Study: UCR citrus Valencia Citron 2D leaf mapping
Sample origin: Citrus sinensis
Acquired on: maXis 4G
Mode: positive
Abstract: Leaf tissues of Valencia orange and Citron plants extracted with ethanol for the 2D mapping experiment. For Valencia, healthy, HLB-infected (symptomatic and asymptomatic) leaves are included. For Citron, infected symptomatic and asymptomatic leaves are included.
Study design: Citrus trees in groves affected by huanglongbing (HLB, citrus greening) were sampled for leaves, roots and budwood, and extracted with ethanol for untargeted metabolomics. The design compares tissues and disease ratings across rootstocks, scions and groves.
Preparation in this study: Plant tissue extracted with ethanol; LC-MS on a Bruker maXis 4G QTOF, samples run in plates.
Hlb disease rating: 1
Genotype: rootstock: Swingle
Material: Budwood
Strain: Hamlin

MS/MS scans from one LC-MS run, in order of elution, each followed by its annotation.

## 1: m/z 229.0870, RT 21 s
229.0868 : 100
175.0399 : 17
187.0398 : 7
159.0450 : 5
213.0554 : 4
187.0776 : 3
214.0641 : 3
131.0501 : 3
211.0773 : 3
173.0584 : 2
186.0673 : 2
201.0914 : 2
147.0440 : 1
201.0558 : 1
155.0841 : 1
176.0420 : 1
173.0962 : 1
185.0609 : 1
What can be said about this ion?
The ion is C14H13O3+. Class: Coumarins and derivatives. Estimated probability 1.00.
Annotated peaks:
  229.0868 = C14H13O3+ (precursor)
  214.0641 = C13H10O3+•
  213.0554 = C13H9O3+ (loss of CH4)
  211.0773 = C14H11O2+ (loss of H2O)
  201.0914 = C13H13O2+ (loss of CO)
  201.0558 = C12H9O3+ (loss of C2H4)
  187.0398 = C11H7O3+ (loss of C3H6)
  185.0609 = C12H9O2+ (loss of C2H4O)
  175.0399 = C10H7O3+ (loss of C4H6)
  173.0962 = C12H13O+ (loss of C2O2)
  159.0450 = C10H7O2+ (loss of C4H6O)
  147.0440 = C9H7O2+ (loss of C5H6O)
  131.0501 = C9H7O+ (loss of C5H6O2)

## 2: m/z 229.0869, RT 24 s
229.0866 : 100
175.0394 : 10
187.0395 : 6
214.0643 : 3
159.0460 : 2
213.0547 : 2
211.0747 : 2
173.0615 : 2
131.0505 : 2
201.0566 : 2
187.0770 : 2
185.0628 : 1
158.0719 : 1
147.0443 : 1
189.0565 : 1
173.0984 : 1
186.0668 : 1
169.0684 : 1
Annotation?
The ion is C14H13O3+. Class: Coumarins and derivatives. Estimated probability 1.00.
Annotated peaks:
  229.0866 = C14H13O3+ (precursor)
  214.0643 = C13H10O3+•
  213.0547 = C13H9O3+ (loss of CH4)
  211.0747 = C14H11O2+ (loss of H2O)
  187.0770 = C12H11O2+ (loss of C2H2O)
  187.0395 = C11H7O3+ (loss of C3H6)
  175.0394 = C10H7O3+ (loss of C4H6)
  147.0443 = C9H7O2+ (loss of C5H6O)
  131.0505 = C9H7O+ (loss of C5H6O2)

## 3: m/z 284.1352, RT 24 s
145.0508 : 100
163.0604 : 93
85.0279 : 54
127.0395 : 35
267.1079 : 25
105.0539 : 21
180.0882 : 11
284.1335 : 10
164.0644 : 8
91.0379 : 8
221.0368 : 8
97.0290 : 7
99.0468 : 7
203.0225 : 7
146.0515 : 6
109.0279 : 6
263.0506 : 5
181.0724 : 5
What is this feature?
Ion C10H22NO8+, likely [M+NH4]+ of C10H18O8; structure open. Estimated probability 0.98.
Annotated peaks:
  284.1335 = C10H22NO8+ (precursor)
  267.1079 = C10H19O8+ (loss of NH3)
  181.0724 = C6H13O6+
  180.0882 = C6H14NO5+
  163.0604 = C6H11O5+
  145.0508 = C6H9O4+
  127.0395 = C6H7O3+
  109.0279 = C6H5O2+
  105.0539 = C4H9O3+
  97.0290 = C5H5O2+
  85.0279 = C4H5O2+

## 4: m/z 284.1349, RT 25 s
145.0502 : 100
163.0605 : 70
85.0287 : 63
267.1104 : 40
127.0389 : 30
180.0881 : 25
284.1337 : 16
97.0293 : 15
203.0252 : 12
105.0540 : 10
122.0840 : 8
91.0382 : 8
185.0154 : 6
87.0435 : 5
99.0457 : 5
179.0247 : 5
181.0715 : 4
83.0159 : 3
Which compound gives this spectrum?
The ion is C10H22NO8+. Estimated probability 0.99.
Annotated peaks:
  284.1337 = C10H22NO8+ (precursor)
  180.0881 = C6H14NO5+
  163.0605 = C6H11O5+
  145.0502 = C6H9O4+
  127.0389 = C6H7O3+
  105.0540 = C4H9O3+
  97.0293 = C5H5O2+
  91.0382 = C3H7O3+
  87.0435 = C4H7O2+
  85.0287 = C4H5O2+

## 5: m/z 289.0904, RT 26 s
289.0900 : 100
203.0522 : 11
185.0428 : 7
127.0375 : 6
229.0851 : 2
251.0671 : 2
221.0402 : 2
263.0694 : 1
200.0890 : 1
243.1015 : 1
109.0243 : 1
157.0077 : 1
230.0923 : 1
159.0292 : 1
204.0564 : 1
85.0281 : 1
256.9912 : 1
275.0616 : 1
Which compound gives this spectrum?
Ion C10H18NaO8+, likely [M+Na]+ of C10H18O8; structure open. Estimated probability 0.96.
Ranked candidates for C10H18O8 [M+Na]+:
  CC(C)(OC1OC(CO)C(O)C(O)C1O)C(=O)O: 0.50
  other: 0.50
Annotated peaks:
  289.0900 = C10H18NaO8+ (precursor)
  203.0522 = C6H12NaO6+ (loss of C4H6O2)
  185.0428 = C6H10NaO5+
  159.0292 = C6H7O5+
  127.0375 = C4H8NaO3+
  85.0281 = C4H5O2+

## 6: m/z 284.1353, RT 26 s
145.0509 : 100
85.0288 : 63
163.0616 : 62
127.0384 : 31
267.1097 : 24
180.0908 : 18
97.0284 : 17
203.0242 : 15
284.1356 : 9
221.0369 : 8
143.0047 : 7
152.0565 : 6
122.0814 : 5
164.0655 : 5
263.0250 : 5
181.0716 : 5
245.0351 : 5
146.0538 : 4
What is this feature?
Ion C10H22NO8+, likely [M+NH4]+ of C10H18O8; structure open. Estimated probability 0.98.
Annotated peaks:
  284.1356 = C10H22NO8+ (precursor)
  267.1097 = C10H19O8+ (loss of NH3)
  181.0716 = C6H13O6+
  163.0616 = C6H11O5+
  152.0565 = C4H10NO5+
  145.0509 = C6H9O4+
  127.0384 = C6H7O3+
  97.0284 = C5H5O2+
  85.0288 = C4H5O2+

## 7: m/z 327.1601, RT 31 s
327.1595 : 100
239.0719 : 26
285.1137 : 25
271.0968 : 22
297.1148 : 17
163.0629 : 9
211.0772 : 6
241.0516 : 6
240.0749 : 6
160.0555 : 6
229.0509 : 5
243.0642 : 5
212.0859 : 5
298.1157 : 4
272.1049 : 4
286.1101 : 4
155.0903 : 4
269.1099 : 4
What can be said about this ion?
Ion C20H23O4+, likely [M+H]+ of C20H22O4; structure open. Estimated probability 0.90.
Ranked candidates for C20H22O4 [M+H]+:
  Dentatin, C=CC(C)(C)c1c2c(c(OC)c3ccc(=O)oc13)C=CC(C)(C)O2: 0.32
  CC=CCc1c(C=Cc2ccc(O)c(OC)c2)cc(O)cc1OC: 0.12
  C=CCc1cc(OC)c(O)c(-c2cc(CC=C)c(O)c(OC)c2)c1: 0.09
  COc1cc(C=Cc2cc(O)c(CC=C(C)C)c(O)c2)ccc1O: 0.07
  other: 0.40
Annotated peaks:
  327.1595 = C20H23O4+ (precursor)
  297.1148 = C18H17O4+ (loss of C2H6)
  285.1137 = C17H17O4+ (loss of C3H6)
  272.1049 = C16H16O4+•
  271.0968 = C16H15O4+ (loss of C4H8)
  241.0516 = C14H9O4+ (loss of C6H14)
  239.0719 = C15H11O3+ (loss of C5H12O)
  229.0509 = C13H9O4+ (loss of C7H14)
  211.0772 = C14H11O2+

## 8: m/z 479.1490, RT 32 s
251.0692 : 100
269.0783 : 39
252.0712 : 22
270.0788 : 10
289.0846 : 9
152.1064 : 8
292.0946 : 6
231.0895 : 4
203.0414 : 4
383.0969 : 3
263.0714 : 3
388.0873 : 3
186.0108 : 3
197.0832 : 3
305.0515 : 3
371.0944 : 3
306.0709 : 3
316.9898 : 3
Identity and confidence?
The ion is C28H24NaO6+. Estimated probability 0.99.
Annotated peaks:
  289.0846 = C17H14NaO3+
  269.0783 = C14H14NaO4+
  251.0692 = C14H12NaO3+

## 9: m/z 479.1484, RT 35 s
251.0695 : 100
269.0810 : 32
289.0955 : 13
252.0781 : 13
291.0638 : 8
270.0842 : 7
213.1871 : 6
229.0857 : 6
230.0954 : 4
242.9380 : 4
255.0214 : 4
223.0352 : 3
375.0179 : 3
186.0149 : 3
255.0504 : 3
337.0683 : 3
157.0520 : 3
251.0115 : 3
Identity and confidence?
The ion is C28H24NaO6+. Estimated probability 0.99.
Annotated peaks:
  291.0638 = C16H12NaO4+
  252.0781 = C16H12O3+•

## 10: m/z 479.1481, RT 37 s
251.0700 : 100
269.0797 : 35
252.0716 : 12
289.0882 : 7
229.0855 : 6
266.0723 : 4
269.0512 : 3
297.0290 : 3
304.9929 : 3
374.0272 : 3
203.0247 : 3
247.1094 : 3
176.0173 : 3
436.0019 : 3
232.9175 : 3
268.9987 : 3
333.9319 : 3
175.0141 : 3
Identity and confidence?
The ion is C28H24NaO6+. Estimated probability 0.99.
Annotated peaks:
  289.0882 = C19H13O3+
  269.0797 = C14H14NaO4+

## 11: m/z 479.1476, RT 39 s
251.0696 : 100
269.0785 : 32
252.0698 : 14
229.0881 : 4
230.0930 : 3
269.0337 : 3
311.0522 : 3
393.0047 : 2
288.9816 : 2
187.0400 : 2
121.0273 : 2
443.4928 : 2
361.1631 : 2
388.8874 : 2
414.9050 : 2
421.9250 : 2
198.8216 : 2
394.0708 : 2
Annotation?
The ion is C28H24NaO6+. Estimated probability 0.99.
Annotated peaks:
  269.0785 = C14H14NaO4+

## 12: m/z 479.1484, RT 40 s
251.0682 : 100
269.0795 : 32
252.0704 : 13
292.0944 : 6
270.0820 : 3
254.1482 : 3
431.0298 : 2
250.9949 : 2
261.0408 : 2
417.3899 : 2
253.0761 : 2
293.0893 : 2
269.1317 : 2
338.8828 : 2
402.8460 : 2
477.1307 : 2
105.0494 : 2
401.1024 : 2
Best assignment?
The ion is C28H24NaO6+. Class: Coumarins and derivatives. Estimated probability 0.99.
Annotated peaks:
  269.0795 = C14H14NaO4+
  251.0682 = C14H12NaO3+

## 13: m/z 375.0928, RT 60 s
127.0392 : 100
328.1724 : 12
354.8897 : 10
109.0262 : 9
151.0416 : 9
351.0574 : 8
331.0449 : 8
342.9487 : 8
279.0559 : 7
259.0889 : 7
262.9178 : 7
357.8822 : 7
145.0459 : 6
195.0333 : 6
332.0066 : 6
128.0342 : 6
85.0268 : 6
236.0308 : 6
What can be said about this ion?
The ion is C15H19O11+. Estimated probability 0.92.
Annotated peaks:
  127.0392 = C6H7O3+

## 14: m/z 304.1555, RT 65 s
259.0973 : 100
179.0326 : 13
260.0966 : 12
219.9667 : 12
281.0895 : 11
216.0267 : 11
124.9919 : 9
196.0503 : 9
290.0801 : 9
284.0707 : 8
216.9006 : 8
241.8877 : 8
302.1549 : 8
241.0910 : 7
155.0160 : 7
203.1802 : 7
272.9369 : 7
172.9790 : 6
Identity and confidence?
The ion is C17H22NO4+. Estimated probability 0.92.
Annotated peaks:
  259.0973 = C15H15O4+ (loss of C2H7N)

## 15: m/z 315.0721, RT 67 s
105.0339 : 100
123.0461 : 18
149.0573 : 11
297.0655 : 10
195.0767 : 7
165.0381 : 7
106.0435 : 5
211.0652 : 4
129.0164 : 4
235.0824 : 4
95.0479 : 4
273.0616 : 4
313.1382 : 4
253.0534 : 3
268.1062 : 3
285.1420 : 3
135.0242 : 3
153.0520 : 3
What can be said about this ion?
The ion is C13H15O9+. Another ion of the same compound would help confirm this. Estimated probability 0.91.
Annotated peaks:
  105.0339 = C7H5O+

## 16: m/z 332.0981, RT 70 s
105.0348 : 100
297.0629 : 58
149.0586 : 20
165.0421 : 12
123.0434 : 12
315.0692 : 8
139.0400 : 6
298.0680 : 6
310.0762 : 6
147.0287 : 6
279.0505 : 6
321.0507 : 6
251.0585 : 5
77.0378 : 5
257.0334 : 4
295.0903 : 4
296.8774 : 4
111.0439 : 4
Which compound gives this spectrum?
Ion C13H18NO9+, likely [M+NH4]+ of C13H14O9; structure open. Estimated probability 0.95.
Ranked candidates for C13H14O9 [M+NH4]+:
  2-benzoyloxy-3,4,5-trihydroxyhexanedioic acid, O=C(OC(C(=O)O)C(O)C(O)C(O)C(=O)O)c1ccccc1: 0.50
  O=C(OC(C(O)C(=O)O)C(O)C(O)C(=O)O)c1ccccc1 (in silico): 0.04
  other: 0.46
Annotated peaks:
  297.0629 = C13H13O8+ (loss of H2O + NH3)
  279.0505 = C13H11O7+ (loss of 2 H2O + NH3)
  165.0421 = C8H7NO3+•
  147.0287 = C5H7O5+
  139.0400 = C7H7O3+
  111.0439 = C6H7O2+
  105.0348 = C7H5O+

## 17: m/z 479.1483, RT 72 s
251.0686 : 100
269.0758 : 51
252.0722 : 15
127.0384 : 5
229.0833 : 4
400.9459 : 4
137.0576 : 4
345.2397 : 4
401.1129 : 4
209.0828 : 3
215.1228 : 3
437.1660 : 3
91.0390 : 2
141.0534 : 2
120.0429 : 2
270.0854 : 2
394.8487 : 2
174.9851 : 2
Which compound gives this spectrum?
The ion is C28H24NaO6+. Class: Coumarins and derivatives. Estimated probability 0.99.
Annotated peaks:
  251.0686 = C14H12NaO3+
  229.0833 = C12H14NaO3+
  127.0384 = C6H7O3+

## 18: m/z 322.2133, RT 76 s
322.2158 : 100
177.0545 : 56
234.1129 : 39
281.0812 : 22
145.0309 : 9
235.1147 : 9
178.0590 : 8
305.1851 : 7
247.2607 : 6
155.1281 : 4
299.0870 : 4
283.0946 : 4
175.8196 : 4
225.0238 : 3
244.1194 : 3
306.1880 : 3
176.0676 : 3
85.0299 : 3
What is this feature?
Ion C17H28N3O3+, likely [M+H]+ of C17H27N3O3; structure open. Estimated probability 0.98.
Ranked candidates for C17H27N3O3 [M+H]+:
  COc1cc(C=CC(=O)NCCCCNCCCN)ccc1O: 0.19
  COc1cc(C=CC(=O)NCCCNCCCCN)ccc1O (in silico): 0.11
  other: 0.70
Annotated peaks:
  322.2158 = C17H28N3O3+ (precursor)
  305.1851 = C17H25N2O3+ (loss of NH3)
  234.1129 = C13H16NO3+ (loss of C4H12N2)
  177.0545 = C10H9O3+

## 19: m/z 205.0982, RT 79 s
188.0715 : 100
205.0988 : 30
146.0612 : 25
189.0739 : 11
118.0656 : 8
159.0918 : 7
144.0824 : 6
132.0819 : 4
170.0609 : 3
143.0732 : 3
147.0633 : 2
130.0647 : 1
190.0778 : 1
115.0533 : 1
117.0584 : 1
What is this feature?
[M+H]+, C11H12N2O2, NC(Cc1c[nH]c2ccccc12)C(=O)O, Tryptophan [level 2] Could also be O=C(O)CNCc1c[nH]c2ccccc12. (Organoheterocyclic compounds > Indoles and derivatives).
Annotated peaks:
  205.0988 = C11H13N2O2+ (precursor)
  188.0715 = C11H10NO2+ (loss of NH3)
  170.0609 = C11H8NO+ (loss of H2O + NH3)
  159.0918 = C10H11N2+ (loss of CH2O2)
  146.0612 = C9H8NO+ (loss of C2H5NO)
  132.0819 = C9H10N+ (loss of C2H3NO2)
  118.0656 = C8H8N+ (loss of C3H5NO2)

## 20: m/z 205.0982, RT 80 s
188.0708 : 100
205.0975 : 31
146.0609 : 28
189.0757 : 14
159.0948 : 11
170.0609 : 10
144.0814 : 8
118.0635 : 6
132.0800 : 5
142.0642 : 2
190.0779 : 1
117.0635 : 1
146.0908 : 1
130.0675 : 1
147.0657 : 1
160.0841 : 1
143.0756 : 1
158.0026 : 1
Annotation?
[M+H]+ of Tryptophan (C11H12N2O2); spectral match. NC(Cc1c[nH]c2ccccc12)C(=O)O The spectrum does not separate it from O=C(O)CNCc1c[nH]c2ccccc12. (Organoheterocyclic compounds > Indoles and derivatives).
Annotated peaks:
  205.0975 = C11H13N2O2+ (precursor)
  188.0708 = C11H10NO2+ (loss of NH3)
  170.0609 = C11H8NO+ (loss of H2O + NH3)
  146.0609 = C9H8NO+ (loss of C2H5NO)
  144.0814 = C10H10N+ (loss of CH3NO2)

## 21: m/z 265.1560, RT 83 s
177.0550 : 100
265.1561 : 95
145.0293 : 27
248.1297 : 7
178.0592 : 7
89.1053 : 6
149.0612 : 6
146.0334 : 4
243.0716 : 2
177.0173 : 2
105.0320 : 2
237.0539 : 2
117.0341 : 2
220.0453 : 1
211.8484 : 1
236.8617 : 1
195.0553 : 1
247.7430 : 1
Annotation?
Neutral formula C14H20N2O3 ([M+H]+); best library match Feruloylputrescine, SMILES COc1cc(C=CC(=O)NCCCCN)ccc1O.
Annotated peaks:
  265.1561 = C14H21N2O3+ (precursor)
  248.1297 = C14H18NO3+ (loss of NH3)
  177.0550 = C10H9O3+ feruloyl acylium
  149.0612 = C9H9O2+
  145.0293 = C9H5O2+
  117.0341 = C8H5O+

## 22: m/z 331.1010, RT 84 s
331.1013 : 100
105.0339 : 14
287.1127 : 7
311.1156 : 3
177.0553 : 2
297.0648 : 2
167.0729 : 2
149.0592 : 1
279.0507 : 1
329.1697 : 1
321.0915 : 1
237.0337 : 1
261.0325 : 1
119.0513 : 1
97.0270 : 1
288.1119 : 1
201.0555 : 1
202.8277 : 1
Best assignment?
Ion C12H20NaO9+, likely [M+Na]+ of C12H20O9; structure open. Another ion of the same compound would help confirm this. Estimated probability 0.92.
Annotated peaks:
  331.1013 = C12H20NaO9+ (precursor)
  287.1127 = C11H20NaO7+ (loss of CO2)
  177.0553 = C10H9O3+
  149.0592 = C9H9O2+
  105.0339 = C7H5O+
  97.0270 = C3H6NaO2+

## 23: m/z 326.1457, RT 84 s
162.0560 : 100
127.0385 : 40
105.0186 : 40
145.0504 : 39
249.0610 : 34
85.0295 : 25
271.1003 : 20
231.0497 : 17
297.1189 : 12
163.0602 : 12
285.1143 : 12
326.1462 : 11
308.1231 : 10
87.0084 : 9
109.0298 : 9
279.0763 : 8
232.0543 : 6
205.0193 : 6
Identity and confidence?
The ion is C12H24NO9+. Class: Organooxygen compounds. Estimated probability 0.99.
Annotated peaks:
  326.1462 = C12H24NO9+ (precursor)
  297.1189 = C11H21O9+ (loss of CH3N)
  249.0610 = C9H13O8+ (loss of C3H11NO)
  231.0497 = C9H11O7+ (loss of C3H13NO2)
  162.0560 = C9H8NO2+
  145.0504 = C6H9O4+
  127.0385 = C6H7O3+
  105.0186 = C3H5O4+
  87.0084 = C3H3O3+
  85.0295 = C4H5O2+

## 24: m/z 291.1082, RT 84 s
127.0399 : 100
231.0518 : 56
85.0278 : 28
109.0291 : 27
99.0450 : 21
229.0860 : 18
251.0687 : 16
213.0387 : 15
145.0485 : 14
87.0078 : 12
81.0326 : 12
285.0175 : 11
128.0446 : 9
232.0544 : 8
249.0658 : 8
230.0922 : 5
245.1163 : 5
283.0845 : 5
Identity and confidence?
The ion is C12H19O8+. Class: Organooxygen compounds. Estimated probability 1.00.
Ranked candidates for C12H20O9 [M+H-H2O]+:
  CC(C)OC1OC(COC(=O)CC(=O)O)C(O)C(O)C1O (in silico): 0.18
  other: 0.82
Annotated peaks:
  231.0518 = C9H11O7+ (loss of C3H8O)
  213.0387 = C9H9O6+ (loss of C3H10O2)
  127.0399 = C6H7O3+
  109.0291 = C6H5O2+
  99.0450 = C5H7O2+
  87.0078 = C3H3O3+
  85.0278 = C4H5O2+

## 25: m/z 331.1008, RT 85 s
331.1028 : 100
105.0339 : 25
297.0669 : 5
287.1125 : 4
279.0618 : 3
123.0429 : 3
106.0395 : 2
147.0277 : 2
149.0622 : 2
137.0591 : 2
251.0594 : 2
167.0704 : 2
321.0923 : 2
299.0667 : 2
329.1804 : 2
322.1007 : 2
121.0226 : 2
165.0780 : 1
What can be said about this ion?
Ion C12H20NaO9+, likely [M+Na]+ of C12H20O9; structure open. Another ion of the same compound would help confirm this. Estimated probability 0.92.
Annotated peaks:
  331.1028 = C12H20NaO9+ (precursor)
  287.1125 = C11H20NaO7+ (loss of CO2)
  167.0704 = C9H11O3+
  147.0277 = C3H8NaO5+
  137.0591 = C8H9O2+
  123.0429 = C5H8NaO2+
  105.0339 = C7H5O+

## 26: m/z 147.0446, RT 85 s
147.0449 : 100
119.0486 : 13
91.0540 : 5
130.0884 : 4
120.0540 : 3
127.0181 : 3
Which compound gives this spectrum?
The ion is C9H7O2+. Estimated probability 0.99.
Annotated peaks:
  147.0449 = C9H7O2+ (precursor)
  119.0486 = C8H7O+ (loss of CO)
  91.0540 = C7H7+ (loss of C2O2)

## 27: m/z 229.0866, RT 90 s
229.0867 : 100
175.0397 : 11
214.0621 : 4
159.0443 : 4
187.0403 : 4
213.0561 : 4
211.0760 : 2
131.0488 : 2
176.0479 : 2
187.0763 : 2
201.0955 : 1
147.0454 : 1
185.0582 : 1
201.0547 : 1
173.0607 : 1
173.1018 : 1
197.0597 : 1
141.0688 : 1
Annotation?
The ion is C14H13O3+. Estimated probability 1.00.
Annotated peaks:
  229.0867 = C14H13O3+ (precursor)
  214.0621 = C13H10O3+•
  213.0561 = C13H9O3+ (loss of CH4)
  211.0760 = C14H11O2+ (loss of H2O)
  201.0547 = C12H9O3+ (loss of C2H4)
  197.0597 = C13H9O2+ (loss of CH4O)
  187.0763 = C12H11O2+ (loss of C2H2O)
  187.0403 = C11H7O3+ (loss of C3H6)
  176.0479 = C10H8O3+•
  175.0397 = C10H7O3+ (loss of C4H6)
  173.0607 = C11H9O2+ (loss of C3H4O)
  159.0443 = C10H7O2+ (loss of C4H6O)
  147.0454 = C9H7O2+ (loss of C5H6O)
  131.0488 = C9H7O+ (loss of C5H6O2)

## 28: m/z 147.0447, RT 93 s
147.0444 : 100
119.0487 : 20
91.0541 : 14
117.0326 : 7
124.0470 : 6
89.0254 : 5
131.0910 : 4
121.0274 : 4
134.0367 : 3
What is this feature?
The ion is C9H7O2+. Estimated probability 1.00.
Annotated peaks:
  147.0444 = C9H7O2+ (precursor)
  134.0367 = C8H6O2+•
  119.0487 = C8H7O+ (loss of CO)
  91.0541 = C7H7+ (loss of C2O2)

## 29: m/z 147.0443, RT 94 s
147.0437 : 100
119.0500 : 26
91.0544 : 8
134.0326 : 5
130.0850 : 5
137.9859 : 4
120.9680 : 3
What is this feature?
The ion is C9H7O2+. Estimated probability 1.00.
Annotated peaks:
  147.0437 = C9H7O2+ (precursor)
  119.0500 = C8H7O+ (loss of CO)
  91.0544 = C7H7+ (loss of C2O2)
